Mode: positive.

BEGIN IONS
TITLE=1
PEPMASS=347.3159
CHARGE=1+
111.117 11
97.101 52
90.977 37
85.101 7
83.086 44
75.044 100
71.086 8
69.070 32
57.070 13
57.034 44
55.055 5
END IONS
C20H43O4+; most likely C20H42O4 as [M+H]+. No structure assigned. Retention 7.7 min.
Candidates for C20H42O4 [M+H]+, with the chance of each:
- 3-(2-hydroxyheptadecoxy)propane-1,2-diol, CCCCCCCCCCCCCCCC(O)COCC(O)CO: 5%
- 1-O-(2R-methoxy-hexadecyl)-glycerol, CCCCCCCCCCCCCCC(COCC(O)CO)OC: 5%
- something else: 90%
Peaks:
- 111.117: C8H15+
- 97.101: C7H13+
- 85.101: C6H13+
- 83.086: C6H11+
- 75.044: C3H7O2+
- 71.086: C5H11+
- 69.070: C5H9+
- 57.070: C4H9+
- 57.034: C3H5O+
- 55.055: C4H7+

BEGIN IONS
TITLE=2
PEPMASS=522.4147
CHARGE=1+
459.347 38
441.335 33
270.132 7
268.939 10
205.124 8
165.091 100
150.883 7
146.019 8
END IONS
C31H56NO5+; most likely C31H52O5 as [M+NH4]+. No structure assigned. Class: Prenol lipids. Retention 7.8 min.
Peaks:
- 459.347: C29H47O4+ loss of C2H9NO
- 441.335: C29H45O3+ loss of C2H11NO2
- 165.091: C10H13O2+

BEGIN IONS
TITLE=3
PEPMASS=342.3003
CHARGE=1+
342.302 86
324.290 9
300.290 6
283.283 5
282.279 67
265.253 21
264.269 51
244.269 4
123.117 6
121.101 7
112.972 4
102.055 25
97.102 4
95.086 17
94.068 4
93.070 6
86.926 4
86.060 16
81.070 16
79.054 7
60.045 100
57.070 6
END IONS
The ion is C20H40NO3+. Retention 6.4 min.
Peaks:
- 342.302: C20H40NO3+ (precursor)
- 324.290: C20H38NO2+ loss of H2O
- 300.290: C18H38NO2+ loss of C2H2O
- 282.279: C18H36NO+ loss of C2H4O2
- 265.253: C18H33O+ loss of C2H7NO2
- 264.269: C18H34N+ loss of C2H6O3
- 123.117: C9H15+
- 121.101: C9H13+
- 102.055: C4H8NO2+
- 97.102: C7H13+
- 95.086: C7H11+
- 93.070: C7H9+
- 86.060: C4H8NO+
- 81.070: C6H9+
- 79.054: C6H7+
- 60.045: C2H6NO+
- 57.070: C4H9+

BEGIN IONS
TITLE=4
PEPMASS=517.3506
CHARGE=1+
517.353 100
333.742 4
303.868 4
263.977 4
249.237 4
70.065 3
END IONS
Unassigned. Retention 6.7 min.

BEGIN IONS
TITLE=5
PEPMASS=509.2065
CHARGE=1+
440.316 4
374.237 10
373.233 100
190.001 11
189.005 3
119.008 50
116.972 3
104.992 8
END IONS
Not annotated. Retention 8.4 min.

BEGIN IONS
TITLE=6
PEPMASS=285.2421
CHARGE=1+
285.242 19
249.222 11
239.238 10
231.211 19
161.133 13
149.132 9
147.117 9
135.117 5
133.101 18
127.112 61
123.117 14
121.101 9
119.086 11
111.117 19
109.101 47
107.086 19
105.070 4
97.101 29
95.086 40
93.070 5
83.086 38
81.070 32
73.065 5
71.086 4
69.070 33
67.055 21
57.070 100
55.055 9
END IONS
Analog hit: FA 18:2;O | [M+H]+ | delta -12.0000 | -C. 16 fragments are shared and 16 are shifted. That gives C17H32O3 ([M+H]+). The link is tentative. Retention 6.8 min.
Peaks:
- 285.242: C17H33O3+ (precursor)
- 249.222: C17H29O+ loss of 2 H2O
- 231.211: C17H27+ loss of 3 H2O
- 149.132: C11H17+
- 147.117: C11H15+
- 135.117: C10H15+
- 133.101: C10H13+
- 127.112: C8H15O+
- 123.117: C9H15+
- 121.101: C9H13+
- 119.086: C9H11+
- 111.117: C8H15+
- 109.101: C8H13+
- 107.086: C8H11+
- 105.070: C8H9+
- 97.101: C7H13+
- 95.086: C7H11+
- 93.070: C7H9+
- 83.086: C6H11+
- 81.070: C6H9+
- 73.065: C4H9O+
- 71.086: C5H11+
- 69.070: C5H9+
- 67.055: C5H7+
- 57.070: C4H9+
- 55.055: C4H7+

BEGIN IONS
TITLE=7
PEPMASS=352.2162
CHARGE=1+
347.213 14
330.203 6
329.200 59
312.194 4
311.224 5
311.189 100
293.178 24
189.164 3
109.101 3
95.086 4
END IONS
No annotation. Retention 6.2 min.

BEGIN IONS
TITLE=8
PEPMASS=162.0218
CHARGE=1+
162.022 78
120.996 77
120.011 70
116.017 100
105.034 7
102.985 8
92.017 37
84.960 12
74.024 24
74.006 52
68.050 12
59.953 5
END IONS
The ion is C5H8NO3S+. Class: Carboxylic acids and derivatives. May be an in-source fragment. Retention 6.7 min.
Peaks:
- 162.022: C5H8NO3S+ (precursor)
- 120.996: C3H5O3S+ loss of C2H3N
- 120.011: C3H6NO2S+ loss of C2H2O
- 116.017: C4H6NOS+ loss of CH2O2
- 102.985: C3H3O2S+ loss of C2H5NO
- 92.017: C2H6NOS+ loss of C3H2O2
- 74.024: C2H4NO2+ loss of C3H4OS
- 74.006: C2H4NS+ loss of C3H4O3
- 68.050: C4H6N+ loss of CH2O3S

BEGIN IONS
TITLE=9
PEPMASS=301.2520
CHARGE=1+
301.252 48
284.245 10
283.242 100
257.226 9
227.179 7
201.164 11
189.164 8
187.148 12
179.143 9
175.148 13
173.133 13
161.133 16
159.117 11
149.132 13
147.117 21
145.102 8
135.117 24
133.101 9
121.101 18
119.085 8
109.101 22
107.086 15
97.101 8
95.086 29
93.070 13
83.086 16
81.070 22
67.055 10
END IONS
The ion is C21H33O+. Class: Steroids and steroid derivatives. Retention 6.5 min.
Peaks:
- 301.252: C21H33O+ (precursor)
- 283.242: C21H31+ loss of H2O
- 257.226: C19H29+ loss of C2H4O
- 227.179: C17H23+ loss of C4H10O
- 201.164: C15H21+
- 189.164: C14H21+
- 187.148: C14H19+
- 179.143: C12H19O+
- 175.148: C13H19+
- 173.133: C13H17+
- 161.133: C12H17+
- 159.117: C12H15+
- 149.132: C11H17+
- 147.117: C11H15+
- 145.102: C11H13+
- 135.117: C10H15+
- 133.101: C10H13+
- 121.101: C9H13+
- 119.085: C9H11+
- 109.101: C8H13+
- 107.086: C8H11+
- 97.101: C7H13+
- 95.086: C7H11+
- 93.070: C7H9+
- 83.086: C6H11+
- 81.070: C6H9+
- 67.055: C5H7+

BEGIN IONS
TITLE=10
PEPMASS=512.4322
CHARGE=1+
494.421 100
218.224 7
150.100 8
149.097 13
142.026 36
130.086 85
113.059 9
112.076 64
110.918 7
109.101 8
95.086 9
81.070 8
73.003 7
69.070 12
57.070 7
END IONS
Formula only (level 4): C30H57NO5, [M+H]+. Retention 7.4 min.
Peaks:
- 494.421: C30H56NO4+ loss of H2O
- 149.097: C10H13O+
- 142.026: C6H6O4+•
- 130.086: C6H12NO2+
- 113.059: C6H9O2+
- 112.076: C6H10NO+
- 109.101: C8H13+
- 95.086: C7H11+
- 81.070: C6H9+
- 69.070: C5H9+
- 57.070: C4H9+

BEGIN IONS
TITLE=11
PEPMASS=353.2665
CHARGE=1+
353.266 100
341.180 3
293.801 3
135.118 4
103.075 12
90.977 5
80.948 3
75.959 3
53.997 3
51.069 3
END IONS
Unassigned. Retention 6.9 min.

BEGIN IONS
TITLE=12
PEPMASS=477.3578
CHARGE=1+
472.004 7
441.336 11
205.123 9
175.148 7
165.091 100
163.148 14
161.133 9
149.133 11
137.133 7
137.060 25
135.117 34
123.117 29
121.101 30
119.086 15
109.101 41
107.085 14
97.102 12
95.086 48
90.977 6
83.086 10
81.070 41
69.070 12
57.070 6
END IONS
The ion is C29H49O5+. Class: Prenol lipids. Retention 7.8 min.
Peaks:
- 441.336: C29H45O3+ loss of 2 H2O
- 205.123: C13H17O2+
- 175.148: C13H19+
- 165.091: C10H13O2+
- 163.148: C12H19+
- 161.133: C12H17+
- 149.133: C11H17+
- 137.133: C10H17+
- 137.060: C8H9O2+
- 135.117: C10H15+
- 123.117: C9H15+
- 121.101: C9H13+
- 119.086: C9H11+
- 109.101: C8H13+
- 107.085: C8H11+
- 97.102: C7H13+
- 95.086: C7H11+
- 83.086: C6H11+
- 81.070: C6H9+
- 69.070: C5H9+
- 57.070: C4H9+

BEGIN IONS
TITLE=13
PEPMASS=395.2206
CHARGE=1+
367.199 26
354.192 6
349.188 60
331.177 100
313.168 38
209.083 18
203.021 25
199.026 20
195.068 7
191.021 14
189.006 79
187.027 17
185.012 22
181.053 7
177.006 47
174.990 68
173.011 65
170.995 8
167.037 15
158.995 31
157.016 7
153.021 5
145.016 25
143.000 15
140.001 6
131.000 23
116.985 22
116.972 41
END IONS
Not annotated. Retention 8.2 min.

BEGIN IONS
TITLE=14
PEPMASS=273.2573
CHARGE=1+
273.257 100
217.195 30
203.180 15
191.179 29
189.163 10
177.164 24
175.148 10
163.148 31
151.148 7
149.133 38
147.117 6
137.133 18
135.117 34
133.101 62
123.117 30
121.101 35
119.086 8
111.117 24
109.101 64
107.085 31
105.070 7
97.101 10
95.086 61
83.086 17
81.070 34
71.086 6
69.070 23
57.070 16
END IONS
The ion is C20H33+. Retention 7.6 min.
Peaks:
- 273.257: C20H33+ (precursor)
- 217.195: C16H25+ loss of C4H8
- 203.180: C15H23+ loss of C5H10
- 191.179: C14H23+ loss of C6H10
- 189.163: C14H21+ loss of C6H12
- 177.164: C13H21+ loss of C7H12
- 175.148: C13H19+ loss of C7H14
- 163.148: C12H19+
- 151.148: C11H19+
- 149.133: C11H17+
- 147.117: C11H15+
- 137.133: C10H17+
- 135.117: C10H15+
- 133.101: C10H13+
- 123.117: C9H15+
- 121.101: C9H13+
- 119.086: C9H11+
- 111.117: C8H15+
- 109.101: C8H13+
- 107.085: C8H11+
- 105.070: C8H9+
- 97.101: C7H13+
- 95.086: C7H11+
- 83.086: C6H11+
- 81.070: C6H9+
- 71.086: C5H11+
- 69.070: C5H9+
- 57.070: C4H9+

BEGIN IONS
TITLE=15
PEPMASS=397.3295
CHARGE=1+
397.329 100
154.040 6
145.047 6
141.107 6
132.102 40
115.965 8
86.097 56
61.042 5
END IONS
Not annotated. Retention 8.4 min.

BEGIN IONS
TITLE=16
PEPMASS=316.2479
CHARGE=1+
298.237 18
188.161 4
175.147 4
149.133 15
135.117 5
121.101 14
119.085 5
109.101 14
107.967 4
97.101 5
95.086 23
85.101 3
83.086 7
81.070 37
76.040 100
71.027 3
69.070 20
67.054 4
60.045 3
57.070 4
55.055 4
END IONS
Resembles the [M+H]+ spectrum of 3-hydroxyhexadecanoyl glycine (CCCCCCCCCCCCCC(O)CC(=O)NCC(=O)O, m/z 330.2639); the precursor differs by -CH2. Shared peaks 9, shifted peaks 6. Ion C17H34NO4+, neutral C17H33NO4. Suggests one CH2 fewer (demethylated form or lower homolog). Treat the relationship as a lead only. Retention 6.1 min.
Peaks:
- 298.237: C17H32NO3+ loss of H2O
- 149.133: C11H17+
- 135.117: C10H15+
- 121.101: C9H13+
- 109.101: C8H13+
- 97.101: C7H13+
- 95.086: C7H11+
- 85.101: C6H13+
- 83.086: C6H11+
- 81.070: C6H9+
- 76.040: C2H6NO2+
- 69.070: C5H9+
- 67.054: C5H7+
- 57.070: C4H9+
- 55.055: C4H7+

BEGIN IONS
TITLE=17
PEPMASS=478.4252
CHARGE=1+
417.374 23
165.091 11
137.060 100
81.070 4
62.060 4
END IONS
Tentative composition C30H56NO3+. Retention 8.5 min.
Peaks:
- 417.374: C28H49O2+ loss of C2H7NO
- 165.091: C10H13O2+
- 137.060: C8H9O2+
- 62.060: C2H8NO+

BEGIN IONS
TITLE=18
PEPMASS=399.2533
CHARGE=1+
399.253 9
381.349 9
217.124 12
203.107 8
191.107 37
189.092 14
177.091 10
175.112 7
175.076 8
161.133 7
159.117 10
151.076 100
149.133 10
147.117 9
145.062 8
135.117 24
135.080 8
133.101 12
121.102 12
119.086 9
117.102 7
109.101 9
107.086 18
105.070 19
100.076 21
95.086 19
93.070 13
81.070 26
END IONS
The ion is C25H35O4+. Class: Prenol lipids. Retention 6.1 min.
Peaks:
- 399.253: C25H35O4+ (precursor)
- 217.124: C14H17O2+
- 203.107: C13H15O2+
- 191.107: C12H15O2+
- 189.092: C12H13O2+
- 177.091: C11H13O2+
- 175.112: C12H15O+
- 175.076: C11H11O2+
- 161.133: C12H17+
- 159.117: C12H15+
- 151.076: C9H11O2+
- 149.133: C11H17+
- 147.117: C11H15+
- 135.117: C10H15+
- 135.080: C9H11O+
- 133.101: C10H13+
- 121.102: C9H13+
- 119.086: C9H11+
- 109.101: C8H13+
- 107.086: C8H11+
- 105.070: C8H9+
- 95.086: C7H11+
- 93.070: C7H9+
- 81.070: C6H9+

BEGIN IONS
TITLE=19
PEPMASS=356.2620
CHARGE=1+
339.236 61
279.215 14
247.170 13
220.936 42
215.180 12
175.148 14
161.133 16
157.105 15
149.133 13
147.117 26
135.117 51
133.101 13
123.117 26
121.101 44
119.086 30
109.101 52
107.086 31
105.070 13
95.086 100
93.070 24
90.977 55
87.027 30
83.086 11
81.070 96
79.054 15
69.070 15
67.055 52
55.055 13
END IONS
Formula only (level 4): C20H37NO2S, [M+H]+. Retention 5.9 min.
Peaks:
- 339.236: C20H35O2S+ loss of NH3
- 279.215: C18H31S+ loss of C2H7NO2
- 175.148: C13H19+
- 161.133: C12H17+
- 157.105: C9H17S+
- 149.133: C11H17+
- 147.117: C11H15+
- 135.117: C10H15+
- 133.101: C10H13+
- 123.117: C9H15+
- 121.101: C9H13+
- 119.086: C9H11+
- 109.101: C8H13+
- 107.086: C8H11+
- 105.070: C8H9+
- 95.086: C7H11+
- 93.070: C7H9+
- 87.027: C4H7S+
- 83.086: C6H11+
- 81.070: C6H9+
- 79.054: C6H7+
- 69.070: C5H9+
- 67.055: C5H7+
- 55.055: C4H7+

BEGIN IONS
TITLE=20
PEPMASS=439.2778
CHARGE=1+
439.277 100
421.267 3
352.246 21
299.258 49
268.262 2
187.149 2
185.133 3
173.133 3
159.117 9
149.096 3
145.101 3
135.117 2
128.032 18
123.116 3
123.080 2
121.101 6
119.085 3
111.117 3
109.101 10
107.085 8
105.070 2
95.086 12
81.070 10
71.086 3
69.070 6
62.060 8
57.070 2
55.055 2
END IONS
C21H40N2NaO6+; most likely C21H40N2O6 as [M+Na]+. No structure assigned. Class: Carboxylic acids and derivatives. Retention 6.0 min.
Peaks:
- 439.277: C21H40N2NaO6+ (precursor)
- 421.267: C21H38N2NaO5+ loss of H2O
- 352.246: C18H35NNaO4+ loss of C3H5NO2
- 299.258: C18H35O3+
- 268.262: C17H34NO+
- 187.149: C14H19+
- 185.133: C14H17+
- 173.133: C13H17+
- 159.117: C12H15+
- 149.096: C10H13O+
- 145.101: C11H13+
- 135.117: C10H15+
- 128.032: C3H7NNaO3+
- 123.116: C9H15+
- 123.080: C8H11O+
- 121.101: C9H13+
- 119.085: C9H11+
- 111.117: C8H15+
- 109.101: C8H13+
- 107.085: C8H11+
- 105.070: C8H9+
- 95.086: C7H11+
- 81.070: C6H9+
- 71.086: C5H11+
- 69.070: C5H9+
- 62.060: C2H8NO+
- 57.070: C4H9+
- 55.055: C4H7+

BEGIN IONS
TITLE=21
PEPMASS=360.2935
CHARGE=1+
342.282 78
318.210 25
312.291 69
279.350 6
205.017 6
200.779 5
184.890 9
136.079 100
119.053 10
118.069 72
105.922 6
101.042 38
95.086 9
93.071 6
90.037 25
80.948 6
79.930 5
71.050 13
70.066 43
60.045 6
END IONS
C20H42NO2S+; most likely C20H41NO2S as [M+H]+. No structure assigned. Retention 7.4 min.
Peaks:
- 342.282: C20H40NOS+ loss of H2O
- 312.291: C19H38NO2+ loss of CH4S
- 136.079: C5H14NOS+
- 119.053: C5H11OS+
- 118.069: C5H12NS+
- 101.042: C5H9S+
- 95.086: C7H11+
- 93.071: C7H9+
- 90.037: C3H8NS+
- 71.050: C4H7O+
- 70.066: C4H8N+
- 60.045: C2H6NO+

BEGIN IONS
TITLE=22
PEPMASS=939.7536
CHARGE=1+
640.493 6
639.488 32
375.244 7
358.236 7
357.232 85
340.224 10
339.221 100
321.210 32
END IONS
No confident match or formula. Retention 7.0 min.

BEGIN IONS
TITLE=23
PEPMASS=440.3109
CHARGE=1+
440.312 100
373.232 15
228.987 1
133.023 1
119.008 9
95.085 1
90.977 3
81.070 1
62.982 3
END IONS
Unassigned. Retention 8.3 min.

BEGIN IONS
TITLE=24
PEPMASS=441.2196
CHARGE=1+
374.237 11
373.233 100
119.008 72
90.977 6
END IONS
Unknown. Retention 8.3 min.

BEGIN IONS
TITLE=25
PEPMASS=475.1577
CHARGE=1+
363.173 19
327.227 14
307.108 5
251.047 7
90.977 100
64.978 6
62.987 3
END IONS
Unassigned. Retention 8.4 min.
